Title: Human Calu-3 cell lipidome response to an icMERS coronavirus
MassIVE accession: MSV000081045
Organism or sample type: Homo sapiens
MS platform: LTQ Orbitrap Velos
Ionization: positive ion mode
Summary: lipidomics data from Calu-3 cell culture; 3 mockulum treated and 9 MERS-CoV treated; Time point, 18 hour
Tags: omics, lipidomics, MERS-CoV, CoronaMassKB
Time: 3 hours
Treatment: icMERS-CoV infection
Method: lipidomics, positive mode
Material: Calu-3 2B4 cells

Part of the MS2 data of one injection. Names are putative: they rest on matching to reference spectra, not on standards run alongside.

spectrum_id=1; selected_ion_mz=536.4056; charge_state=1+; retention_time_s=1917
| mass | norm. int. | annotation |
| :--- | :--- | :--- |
| 536.407 | 100 | C28H59NO6P+ precursor |
| 518.392 | 1 |  |
| 417.856 | 3 |  |
| 344.979 | 1 |  |
| 299.062 | 2 |  |
| 281.051 | 4 |  |
| 240.100 | 33 | C8H19NO5P+ |
| 184.073 | 46 | C5H15NO4P+ |
| 181.026 | 28 | C5H10O5P+ |
| 166.063 | 5 | C5H13NO3P+ |
| 149.045 | 2 |  |
| 147.066 | 1 |  |
| 125.000 | 17 | C2H6O4P+ |
| 104.107 | 69 | C5H14NO+ |
Call: C28H59NO6P+; most likely C28H58NO6P as [M+H]+. No structure assigned. Class: Glycerophospholipids. Estimated probability 0.98.

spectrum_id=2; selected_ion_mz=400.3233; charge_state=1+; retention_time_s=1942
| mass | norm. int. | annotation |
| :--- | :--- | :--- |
| 400.324 | 100 | C23H46NO2S+ precursor |
| 383.298 | 9 | C23H43O2S+ (NH3 lost) |
| 365.286 | 1 |  |
| 354.319 | 30 | C22H44NS+ (CH2O2 lost) |
| 341.198 | 1 |  |
| 337.292 | 3 | C22H41S+ (CH5NO2 lost) |
| 325.313 | 1 |  |
| 316.904 | 1 |  |
| 315.897 | 1 |  |
| 314.886 | 1 |  |
| 311.299 | 2 |  |
| 311.275 | 9 |  |
| 296.331 | 43 | C20H42N+ |
| 283.264 | 1 |  |
| 277.287 | 1 |  |
| 173.011 | 1 |  |
| 151.148 | 1 |  |
| 145.032 | 2 | C6H9O2S+ |
| 137.133 | 1 |  |
| 123.117 | 2 | C9H15+ |
| 116.107 | 2 | C6H14NO+ |
| 116.052 | 1 |  |
| 115.058 | 1 |  |
| 111.117 | 2 | C8H15+ |
| 109.101 | 5 | C8H13+ |
| 101.042 | 2 | C5H9S+ |
| 97.101 | 5 | C7H13+ |
| 95.085 | 6 | C7H11+ |
Call: C23H46NO2S+; most likely C23H45NO2S as [M+H]+. No structure assigned. Class: Carboxylic acids and derivatives. Estimated probability 0.99.
Possible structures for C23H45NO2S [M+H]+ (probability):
- CCCCCCCCCCCCCCCCCCCC1NC(C(=O)O)CS1 (in silico): 0.12
- none of these: 0.88

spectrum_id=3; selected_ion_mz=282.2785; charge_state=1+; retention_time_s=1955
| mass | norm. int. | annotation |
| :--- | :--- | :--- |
| 282.279 | 100 | C18H36NO+ precursor |
| 265.253 | 32 | C18H33O+ (NH3 lost) |
| 247.242 | 36 | C18H31+ (H2O + NH3 lost) |
| 226.217 | 3 | C14H28NO+ (C4H8 lost) |
| 212.201 | 3 | C13H26NO+ (C5H10 lost) |
| 198.186 | 4 | C12H24NO+ (C6H12 lost) |
| 191.180 | 4 |  |
| 184.170 | 4 | C11H22NO+ (C7H14 lost) |
| 181.159 | 2 | C12H21O+ |
| 177.164 | 5 |  |
| 170.154 | 4 | C10H20NO+ |
| 167.143 | 3 | C11H19O+ |
| 165.164 | 3 | C12H21+ |
| 163.148 | 7 |  |
| 156.139 | 5 | C9H18NO+ |
| 153.128 | 3 | C10H17O+ |
| 151.148 | 3 | C11H19+ |
| 149.133 | 10 | C11H17+ |
| 142.123 | 6 | C8H16NO+ |
| 139.112 | 4 | C9H15O+ |
| 137.133 | 3 | C10H17+ |
| 135.117 | 11 | C10H15+ |
| 128.107 | 9 | C7H14NO+ |
| 125.133 | 3 | C9H17+ |
| 125.096 | 5 | C8H13O+ |
| 123.117 | 5 | C9H15+ |
| 121.101 | 7 | C9H13+ |
| 114.091 | 10 | C6H12NO+ |
| 111.117 | 9 | C8H15+ |
| 111.080 | 5 | C7H11O+ |
| 109.101 | 7 | C8H13+ |
| 107.085 | 3 | C8H11+ |
| 100.076 | 5 | C5H10NO+ |
| 97.101 | 13 | C7H13+ |
| 97.065 | 3 | C6H9O+ |
| 95.085 | 8 | C7H11+ |
Call: FA 18:1 amide, C18H35NO, [M+H]+ (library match). The chain is known only by its carbons and double bonds. Compound class: fatty acid amide.

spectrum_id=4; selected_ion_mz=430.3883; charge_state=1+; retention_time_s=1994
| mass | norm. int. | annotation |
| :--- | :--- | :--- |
| 430.389 | 100 | C25H52NO4+ precursor |
| 412.379 | 5 | C25H50NO3+ (H2O lost) |
| 360.029 | 1 |  |
| 342.020 | 1 |  |
| 311.295 | 4 | C20H39O2+ |
| 297.279 | 65 | C19H37O2+ |
| 192.159 | 1 |  |
| 174.149 | 91 | C9H20NO2+ |
| 156.138 | 14 | C9H18NO+ |
| 116.107 | 2 |  |
| 98.984 | 3 |  |
| 98.096 | 2 |  |
Call: C25H52NO4+; most likely C25H51NO4 as [M+H]+. No structure assigned. Class: Fatty Acyls. Estimated probability 0.98.
Possible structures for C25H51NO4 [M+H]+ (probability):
- CCCCCCCCCCCCCCCC(=O)OC(C)CN(CC(C)O)CC(C)O (in silico): 0.17
- none of these: 0.83

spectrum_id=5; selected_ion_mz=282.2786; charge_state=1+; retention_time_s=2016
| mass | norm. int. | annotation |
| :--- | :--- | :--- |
| 282.280 | 100 | C18H36NO+ precursor |
| 265.253 | 31 | C18H33O+ (NH3 lost) |
| 247.243 | 33 | C18H31+ (H2O + NH3 lost) |
| 226.217 | 3 | C14H28NO+ (C4H8 lost) |
| 212.201 | 3 | C13H26NO+ (C5H10 lost) |
| 198.186 | 3 | C12H24NO+ (C6H12 lost) |
| 191.180 | 4 |  |
| 184.170 | 4 | C11H22NO+ (C7H14 lost) |
| 181.159 | 2 | C12H21O+ |
| 177.164 | 5 |  |
| 170.154 | 4 | C10H20NO+ |
| 167.143 | 2 | C11H19O+ |
| 165.164 | 3 | C12H21+ |
| 163.148 | 7 |  |
| 156.139 | 5 | C9H18NO+ |
| 153.128 | 4 | C10H17O+ |
| 151.148 | 3 | C11H19+ |
| 149.133 | 10 | C11H17+ |
| 142.123 | 6 | C8H16NO+ |
| 139.112 | 4 | C9H15O+ |
| 137.133 | 3 | C10H17+ |
| 135.117 | 11 | C10H15+ |
| 128.107 | 8 | C7H14NO+ |
| 125.133 | 3 | C9H17+ |
| 125.096 | 5 | C8H13O+ |
| 123.117 | 4 | C9H15+ |
| 121.101 | 7 | C9H13+ |
| 114.091 | 9 | C6H12NO+ |
| 111.117 | 9 | C8H15+ |
| 111.081 | 5 | C7H11O+ |
| 109.101 | 7 | C8H13+ |
| 107.086 | 3 | C8H11+ |
| 100.076 | 5 | C5H10NO+ |
| 97.101 | 12 | C7H13+ |
| 97.065 | 3 | C6H9O+ |
| 95.085 | 7 | C7H11+ |
Call: [M+H]+ of FA 18:1 amide, C18H35NO; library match, given at the level the spectrum supports. The chain is known only by its carbons and double bonds. Belongs to fatty acid amide.
